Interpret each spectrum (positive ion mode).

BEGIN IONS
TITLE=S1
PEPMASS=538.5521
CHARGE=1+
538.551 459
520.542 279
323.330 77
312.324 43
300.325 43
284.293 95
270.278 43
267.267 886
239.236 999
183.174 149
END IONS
Ion C35H72NO2+, likely [M+H]+ of C35H71NO2; structure open. (p = 0.76). RT = 3673 s.
Peak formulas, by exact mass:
- 183.174 C12H23O+
- 239.236 C16H31O+
- 267.267 C18H35O+
- 270.278 C17H36NO+
- 284.293 C18H38NO+
- 300.325 C19H42NO+
- 312.324 C20H42NO+
- 323.330 C22H43O+
- 520.542 C35H70NO+
- 538.551 C35H72NO2+ precursor

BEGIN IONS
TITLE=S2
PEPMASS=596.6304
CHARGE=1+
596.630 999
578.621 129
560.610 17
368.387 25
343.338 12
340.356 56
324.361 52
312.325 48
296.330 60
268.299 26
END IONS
Ion C39H82NO2+, likely [M+H]+ of C39H81NO2; structure open. (p = 0.84). RT = 3695 s.
Peak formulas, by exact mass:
- 268.299 C18H38N+
- 296.330 C20H42N+
- 312.325 C20H42NO+
- 324.361 C22H46N+
- 340.356 C22H46NO+
- 368.387 C24H50NO+
- 560.610 C39H78N+
- 578.621 C39H80NO+
- 596.630 C39H82NO2+ precursor

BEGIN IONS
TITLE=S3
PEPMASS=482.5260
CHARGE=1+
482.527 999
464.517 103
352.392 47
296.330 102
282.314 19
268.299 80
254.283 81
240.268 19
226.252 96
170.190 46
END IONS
Ion C32H68NO+, likely [M+H]+ of C32H67NO; structure open. Class: Organonitrogen compounds. (p = 0.95). RT = 3810 s.
Peak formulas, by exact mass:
- 170.190 C11H24N+
- 226.252 C15H32N+
- 240.268 C16H34N+
- 254.283 C17H36N+
- 268.299 C18H38N+
- 282.314 C19H40N+
- 296.330 C20H42N+
- 352.392 C24H50N+
- 464.517 C32H66N+
- 482.527 C32H68NO+ precursor
Ranked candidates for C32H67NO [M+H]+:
- CCCCCCCCCCCCCCCCCC[NH+]([O-])CCCCCCCCCCCCCC (in silico), p=0.07
- N,N-dihexadecylhydroxylamine, CCCCCCCCCCCCCCCCN(O)CCCCCCCCCCCCCCCC, p=0.06
- none of these, p=0.87

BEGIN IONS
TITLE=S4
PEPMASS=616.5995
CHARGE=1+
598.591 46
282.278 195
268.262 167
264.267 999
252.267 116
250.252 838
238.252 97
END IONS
[M+H-H2O]+ of Cer 41:2;O2, C41H79NO3 (rule-based lipid annotation). Only the total of carbons and double bonds is known. RT = 3833 s.
Peak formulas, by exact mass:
- 238.252 C16H32N+
- 250.252 C17H32N+
- 252.267 C17H34N+
- 264.267 C18H34N+
- 268.262 C17H34NO+
- 282.278 C18H36NO+
- 598.591 C41H76NO+

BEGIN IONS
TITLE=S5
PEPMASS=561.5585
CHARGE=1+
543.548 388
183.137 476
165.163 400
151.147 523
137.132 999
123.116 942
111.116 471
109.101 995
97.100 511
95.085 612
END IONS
Tentative composition C38H73O2+. (p = 0.78). RT = 3862 s.
Peak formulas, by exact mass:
- 95.085 C7H11+
- 97.100 C7H13+
- 109.101 C8H13+
- 111.116 C8H15+
- 123.116 C9H15+
- 137.132 C10H17+
- 151.147 C11H19+
- 165.163 C12H21+
- 183.137 C11H19O2+
- 543.548 C38H71O+

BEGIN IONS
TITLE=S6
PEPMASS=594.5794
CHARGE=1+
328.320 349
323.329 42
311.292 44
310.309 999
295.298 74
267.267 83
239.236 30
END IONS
Ion C38H76NO3+, likely [M+H]+ of C38H75NO3; structure open. Class: Fatty Acyls. (p = 0.97). RT = 3883 s.
Peak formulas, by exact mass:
- 267.267 C18H35O+
- 295.298 C20H39O+
- 310.309 C20H40NO+
- 311.292 C20H39O2+
- 323.329 C22H43O+
- 328.320 C20H42NO2+
Ranked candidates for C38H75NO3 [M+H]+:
- 2-(octadecanoylamino)ethyl octadecanoate, CCCCCCCCCCCCCCCCCC(=O)NCCOC(=O)CCCCCCCCCCCCCCCCC, p=0.18
- N-(2-hydroxyethyl)-N-octadecanoyloctadecanamide, CCCCCCCCCCCCCCCCCC(=O)N(CCO)C(=O)CCCCCCCCCCCCCCCCC, p=0.03
- none of these, p=0.79

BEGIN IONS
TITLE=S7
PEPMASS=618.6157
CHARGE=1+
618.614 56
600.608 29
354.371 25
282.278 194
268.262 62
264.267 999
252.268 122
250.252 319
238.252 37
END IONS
ceramide; Cer 41:1;O2; C41H81NO3; [M+H-H2O]+. RT = 3950 s.
Peak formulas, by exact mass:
- 250.252 C17H32N+
- 252.268 C17H34N+
- 264.267 C18H34N+
- 268.262 C17H34NO+
- 282.278 C18H36NO+
- 618.614 C41H80NO2+ precursor

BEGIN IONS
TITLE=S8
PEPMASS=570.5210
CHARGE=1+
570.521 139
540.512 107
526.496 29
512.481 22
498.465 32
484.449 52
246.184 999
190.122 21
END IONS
Tentative composition C38H68NO2+. (p = 0.53). RT = 3995 s.
Peak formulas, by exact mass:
- 246.184 C16H24NO+
- 484.449 C33H58NO+
- 540.512 C37H66NO+
- 570.521 C38H68NO2+ precursor

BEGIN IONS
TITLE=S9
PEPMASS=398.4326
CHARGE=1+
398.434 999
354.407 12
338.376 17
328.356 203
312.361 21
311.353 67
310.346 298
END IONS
The ion is C26H56NO+. (p = 0.99). RT = 4035 s.
Peak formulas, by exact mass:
- 310.346 C21H44N+
- 312.361 C21H46N+
- 328.356 C21H46NO+
- 338.376 C23H48N+
- 398.434 C26H56NO+ precursor

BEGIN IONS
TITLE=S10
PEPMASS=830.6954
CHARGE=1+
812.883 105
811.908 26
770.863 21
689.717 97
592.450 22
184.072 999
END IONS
[M+H]+ of PC O-40:1, C48H96NO7P (rule-based lipid annotation). RT = 4049 s.
Peak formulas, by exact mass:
- 184.072 C5H15NO4P+

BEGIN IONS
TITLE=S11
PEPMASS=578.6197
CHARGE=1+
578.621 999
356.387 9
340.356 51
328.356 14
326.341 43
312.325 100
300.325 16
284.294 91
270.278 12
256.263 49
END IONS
Ion C39H80NO+, likely [M+H]+ of C39H79NO; structure open. (p = 0.91). RT = 4114 s.
Peak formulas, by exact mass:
- 256.263 C16H34NO+
- 270.278 C17H36NO+
- 284.294 C18H38NO+
- 300.325 C19H42NO+
- 312.325 C20H42NO+
- 326.341 C21H44NO+
- 328.356 C21H46NO+
- 340.356 C22H46NO+
- 356.387 C23H50NO+
- 578.621 C39H80NO+ precursor
Ranked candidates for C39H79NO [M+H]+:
- nonatriacontanamide, CCCCCCCCCCCCCCCCCCCCCCCCCCCCCCCCCCCCCCC(N)=O, p=0.09
- N-octadecylhenicosanamide, CCCCCCCCCCCCCCCCCCCCC(=O)NCCCCCCCCCCCCCCCCCC, p=0.06
- CCCCCCCCCCCCCCCCCCCCCC(=O)NCCCCCCCCCCCCCCCCC (in silico), p=0.04
- CCCCCCCCCCCCCCCCCCCNC(=O)CCCCCCCCCCCCCCCCCCC (in silico), p=0.04
- none of these, p=0.77

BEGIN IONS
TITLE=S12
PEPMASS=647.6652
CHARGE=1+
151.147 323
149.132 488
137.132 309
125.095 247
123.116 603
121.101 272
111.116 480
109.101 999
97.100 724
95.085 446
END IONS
Ion C44H87O2+, likely [M+H]+ of C44H86O2; structure open. (p = 0.81). RT = 4144 s.
Peak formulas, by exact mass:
- 95.085 C7H11+
- 97.100 C7H13+
- 109.101 C8H13+
- 111.116 C8H15+
- 121.101 C9H13+
- 123.116 C9H15+
- 125.095 C8H13O+
- 137.132 C10H17+
- 149.132 C11H17+
- 151.147 C11H19+

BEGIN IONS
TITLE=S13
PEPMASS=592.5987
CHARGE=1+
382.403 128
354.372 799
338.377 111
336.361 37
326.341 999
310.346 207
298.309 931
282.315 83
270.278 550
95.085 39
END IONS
Tentative composition C39H78NO2+. (p = 0.90). RT = 4240 s.
Peak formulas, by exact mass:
- 270.278 C17H36NO+
- 282.315 C19H40N+
- 298.309 C19H40NO+
- 310.346 C21H44N+
- 326.341 C21H44NO+
- 338.377 C23H48N+
- 354.372 C23H48NO+
- 382.403 C25H52NO+

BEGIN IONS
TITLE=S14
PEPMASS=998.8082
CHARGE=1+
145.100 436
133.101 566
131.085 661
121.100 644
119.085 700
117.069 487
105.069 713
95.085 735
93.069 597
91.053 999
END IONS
Tentative composition C65H108NO6+. RT = 4252 s.
Peak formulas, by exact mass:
- 91.053 C7H7+
- 93.069 C7H9+
- 95.085 C7H11+
- 105.069 C8H9+
- 117.069 C9H9+
- 119.085 C9H11+
- 121.100 C9H13+
- 131.085 C10H11+
- 133.101 C10H13+
- 145.100 C11H13+

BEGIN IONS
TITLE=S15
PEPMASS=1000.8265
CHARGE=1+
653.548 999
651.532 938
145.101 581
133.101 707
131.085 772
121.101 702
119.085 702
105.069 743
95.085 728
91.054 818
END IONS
triacylglycerol; TG 62:10; C65H106O6; [M+NH4]+. RT = 4272 s.
Peak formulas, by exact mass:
- 91.054 C7H7+
- 95.085 C7H11+
- 105.069 C8H9+
- 119.085 C9H11+
- 121.101 C9H13+
- 131.085 C10H11+
- 133.101 C10H13+
- 145.101 C11H13+
- 651.532 C43H71O4+
- 653.548 C43H73O4+

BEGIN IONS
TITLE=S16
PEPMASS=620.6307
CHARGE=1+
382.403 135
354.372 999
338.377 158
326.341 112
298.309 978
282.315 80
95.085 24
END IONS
The ion is C41H82NO2+. (p = 0.97). RT = 4297 s.
Peak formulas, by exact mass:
- 282.315 C19H40N+
- 298.309 C19H40NO+
- 326.341 C21H44NO+
- 338.377 C23H48N+
- 354.372 C23H48NO+
- 382.403 C25H52NO+

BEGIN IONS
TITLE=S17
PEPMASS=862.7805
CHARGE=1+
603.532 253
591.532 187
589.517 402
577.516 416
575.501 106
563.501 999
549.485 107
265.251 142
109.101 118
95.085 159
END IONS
triacylglycerol; TG 51:2; C54H100O6; [M+NH4]+. RT = 4306 s.
Peak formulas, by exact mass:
- 95.085 C7H11+
- 109.101 C8H13+
- 265.251 C18H33O+
- 549.485 C35H65O4+
- 563.501 C36H67O4+
- 575.501 C37H67O4+
- 577.516 C37H69O4+
- 589.517 C38H69O4+
- 591.532 C38H71O4+
- 603.532 C39H71O4+

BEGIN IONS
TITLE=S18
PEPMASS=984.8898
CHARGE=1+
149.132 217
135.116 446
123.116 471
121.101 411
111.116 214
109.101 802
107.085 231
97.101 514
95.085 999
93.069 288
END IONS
Tentative composition C63H118NO6+. RT = 4414 s.
Peak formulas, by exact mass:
- 93.069 C7H9+
- 95.085 C7H11+
- 97.101 C7H13+
- 107.085 C8H11+
- 109.101 C8H13+
- 111.116 C8H15+
- 121.101 C9H13+
- 123.116 C9H15+
- 135.116 C10H15+
- 149.132 C11H17+

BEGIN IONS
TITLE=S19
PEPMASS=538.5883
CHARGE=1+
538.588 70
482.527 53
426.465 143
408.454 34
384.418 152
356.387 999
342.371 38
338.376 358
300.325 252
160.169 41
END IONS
The ion is C36H76NO+. (p = 0.96). RT = 4429 s.
Peak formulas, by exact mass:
- 160.169 C9H22NO+
- 300.325 C19H42NO+
- 338.376 C23H48N+
- 356.387 C23H50NO+
- 384.418 C25H54NO+
- 426.465 C28H60NO+
- 482.527 C32H68NO+
- 538.588 C36H76NO+ precursor

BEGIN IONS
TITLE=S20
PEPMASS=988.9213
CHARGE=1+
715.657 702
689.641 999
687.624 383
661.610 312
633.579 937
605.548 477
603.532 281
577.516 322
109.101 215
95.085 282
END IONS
triacylglycerol; TG 60:2; C63H118O6; [M+NH4]+. RT = 4466 s.
Peak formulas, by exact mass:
- 95.085 C7H11+
- 109.101 C8H13+
- 577.516 C37H69O4+
- 603.532 C39H71O4+
- 605.548 C39H73O4+
- 633.579 C41H77O4+
- 661.610 C43H81O4+
- 687.624 C45H83O4+
- 689.641 C45H85O4+
- 715.657 C47H87O4+

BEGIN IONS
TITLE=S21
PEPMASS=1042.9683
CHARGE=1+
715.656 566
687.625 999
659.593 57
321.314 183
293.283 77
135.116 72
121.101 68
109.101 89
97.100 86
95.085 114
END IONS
Ion C67H128NO6+, likely [M+NH4]+ of C67H124O6; structure open. Class: Glycerolipids. (p = 0.99). RT = 4493 s.
Peak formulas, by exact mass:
- 95.085 C7H11+
- 97.100 C7H13+
- 109.101 C8H13+
- 121.101 C9H13+
- 135.116 C10H15+
- 293.283 C20H37O+
- 321.314 C22H41O+
- 659.593 C43H79O4+
- 687.625 C45H83O4+
- 715.656 C47H87O4+

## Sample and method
Sample origin: Homo sapiens
Mass spectrometer: LTQ Orbitrap Velos
Preparation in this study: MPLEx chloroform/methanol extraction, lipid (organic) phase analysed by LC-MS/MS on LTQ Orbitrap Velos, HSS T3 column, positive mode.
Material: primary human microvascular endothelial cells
Treatment: icMERS-CoV infection
Extract: MPLEx chloroform phase (lipids)
Time: 48 h
Method: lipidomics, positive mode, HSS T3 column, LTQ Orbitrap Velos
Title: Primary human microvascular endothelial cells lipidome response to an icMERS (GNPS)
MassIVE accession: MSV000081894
